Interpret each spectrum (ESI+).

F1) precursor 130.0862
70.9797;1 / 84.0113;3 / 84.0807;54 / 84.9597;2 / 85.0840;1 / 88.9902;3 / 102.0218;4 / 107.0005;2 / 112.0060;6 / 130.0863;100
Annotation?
Ion C6H12NO2+, likely [M+H]+ of C6H11NO2; structure open. Class: Carboxylic acids and derivatives.
Peak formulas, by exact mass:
  130.0863 C6H12NO2+ (precursor)
  84.0807 C5H10N+ (CH2O2 lost)
Chance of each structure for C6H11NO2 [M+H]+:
  Pipecolic acid, O=C(O)C1CCCCN1 12%
  cycloleucine, NC1(C(=O)O)CCCC1 5%
  2-iminohexanoic acid, CCCCC(=N)C(=O)O 3%
  none of these 80%

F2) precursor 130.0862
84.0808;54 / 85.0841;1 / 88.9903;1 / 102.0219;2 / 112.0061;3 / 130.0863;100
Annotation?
Ion C6H12NO2+, likely [M+H]+ of C6H11NO2; structure open. Class: Carboxylic acids and derivatives.
Peak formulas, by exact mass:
  130.0863 C6H12NO2+ (precursor)
  84.0808 C5H10N+ (CH2O2 lost)
Chance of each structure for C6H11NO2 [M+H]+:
  Pipecolic acid, O=C(O)C1CCCCN1 12%
  cycloleucine, NC1(C(=O)O)CCCC1 5%
  2-iminohexanoic acid, CCCCC(=N)C(=O)O 3%
  none of these 80%

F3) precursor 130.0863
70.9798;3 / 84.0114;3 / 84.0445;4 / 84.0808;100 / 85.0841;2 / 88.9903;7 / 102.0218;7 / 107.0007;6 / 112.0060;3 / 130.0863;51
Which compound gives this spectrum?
Ion C6H12NO2+, likely [M+H]+ of C6H11NO2; structure open. Class: Carboxylic acids and derivatives.
Peak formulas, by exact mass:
  130.0863 C6H12NO2+ (precursor)
  84.0808 C5H10N+ (CH2O2 lost)
Chance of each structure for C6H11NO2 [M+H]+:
  Pipecolic acid, O=C(O)C1CCCCN1 12%
  cycloleucine, NC1(C(=O)O)CCCC1 5%
  2-iminohexanoic acid, CCCCC(=N)C(=O)O 3%
  none of these 80%

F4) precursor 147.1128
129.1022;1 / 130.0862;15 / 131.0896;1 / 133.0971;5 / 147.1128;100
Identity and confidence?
The ion is C6H15N2O2+.
Peak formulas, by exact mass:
  147.1128 C6H15N2O2+ (precursor)
  133.0971 C5H13N2O2+ (CH2 lost)
  130.0862 C6H12NO2+ (NH3 lost)
  129.1022 C6H13N2O+ (H2O lost)

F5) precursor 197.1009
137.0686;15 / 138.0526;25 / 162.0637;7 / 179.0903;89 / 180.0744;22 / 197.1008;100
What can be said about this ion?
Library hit: Arginine; C6H14N4O2; [M+Na]+; N=C(N)NCCCC(N)C(=O)O. Class: Organic acids and derivatives / Carboxylic acids and derivatives. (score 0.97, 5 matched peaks).
Peak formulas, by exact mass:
  197.1008 C6H14N4NaO2+ (precursor)
  180.0744 C6H11N3NaO2+ (NH3 lost)
  179.0903 C6H12N4NaO+ (H2O lost)
  138.0526 C5H9NNaO2+ (CH5N3 lost)
  137.0686 C5H10N2NaO+ (CH4N2O lost)

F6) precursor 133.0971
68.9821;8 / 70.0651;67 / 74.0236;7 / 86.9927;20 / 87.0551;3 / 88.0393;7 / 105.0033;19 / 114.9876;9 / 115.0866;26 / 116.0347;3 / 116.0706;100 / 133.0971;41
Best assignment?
The ion is C5H13N2O2+. Class: Carboxylic acids and derivatives.
Peak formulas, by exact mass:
  133.0971 C5H13N2O2+ (precursor)
  116.0706 C5H10NO2+ (NH3 lost)
  115.0866 C5H11N2O+ (H2O lost)
  88.0393 C3H6NO2+ (C2H7N lost)
  74.0236 C2H4NO2+ (C3H9N lost)
  70.0651 C4H8N+ (CH5NO2 lost)

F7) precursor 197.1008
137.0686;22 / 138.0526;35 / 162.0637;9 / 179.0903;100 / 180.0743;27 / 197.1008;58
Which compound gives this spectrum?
Arginine, C6H14N4O2, [M+Na]+, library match (level 2). SMILES N=C(N)NCCCC(N)C(=O)O. Compound class: Organic acids and derivatives / Carboxylic acids and derivatives. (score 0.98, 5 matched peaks).
Peak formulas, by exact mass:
  197.1008 C6H14N4NaO2+ (precursor)
  180.0743 C6H11N3NaO2+ (NH3 lost)
  179.0903 C6H12N4NaO+ (H2O lost)
  138.0526 C5H9NNaO2+ (CH5N3 lost)
  137.0686 C5H10N2NaO+ (CH4N2O lost)

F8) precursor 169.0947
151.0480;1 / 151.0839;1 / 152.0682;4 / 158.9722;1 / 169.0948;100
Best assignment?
Ion C6H14N2NaO2+, likely [M+Na]+ of C6H14N2O2; structure open.
Peak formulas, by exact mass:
  169.0948 C6H14N2NaO2+ (precursor)
  152.0682 C6H11NNaO2+ (NH3 lost)
  151.0839 C6H12N2NaO+ (H2O lost)

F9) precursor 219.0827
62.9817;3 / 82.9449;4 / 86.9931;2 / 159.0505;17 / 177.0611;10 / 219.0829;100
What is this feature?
Unknown.

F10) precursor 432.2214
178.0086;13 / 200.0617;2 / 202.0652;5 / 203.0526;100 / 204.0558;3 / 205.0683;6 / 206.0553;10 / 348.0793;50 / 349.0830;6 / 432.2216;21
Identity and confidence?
Not annotated.

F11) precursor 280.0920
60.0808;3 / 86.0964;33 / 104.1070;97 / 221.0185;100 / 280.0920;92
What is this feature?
Putatively Glycero-3-phosphocholine (C8H20NO6P, [M+Na]+): C[N+](C)(C)CCOP(=O)([O-])OCC(O)CO. Compound class: Lipids and lipid-like molecules > Glycerophospholipids.
Peak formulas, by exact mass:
  280.0920 C8H20NNaO6P+ (precursor)
  221.0185 C5H11NaO6P+ (C3H9N lost)
  104.1070 C5H14NO+ choline
  86.0964 C5H12N+
  60.0808 C3H10N+ protonated trimethylamine

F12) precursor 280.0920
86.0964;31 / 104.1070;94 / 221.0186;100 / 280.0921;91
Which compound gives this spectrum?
[M+Na]+ of C8H20NO6P: Glycero-3-phosphocholine, C[N+](C)(C)CCOP(=O)([O-])OCC(O)CO. Class: Glycerophospholipids.
Peak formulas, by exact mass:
  280.0921 C8H20NNaO6P+ (precursor)
  221.0186 C5H11NaO6P+ (C3H9N lost)
  104.1070 C5H14NO+ choline
  86.0964 C5H12N+
Chance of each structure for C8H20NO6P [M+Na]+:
  Glycero-3-phosphocholine, C[N+](C)(C)CCOP(=O)([O-])OCC(O)CO 98%
  none of these 2%
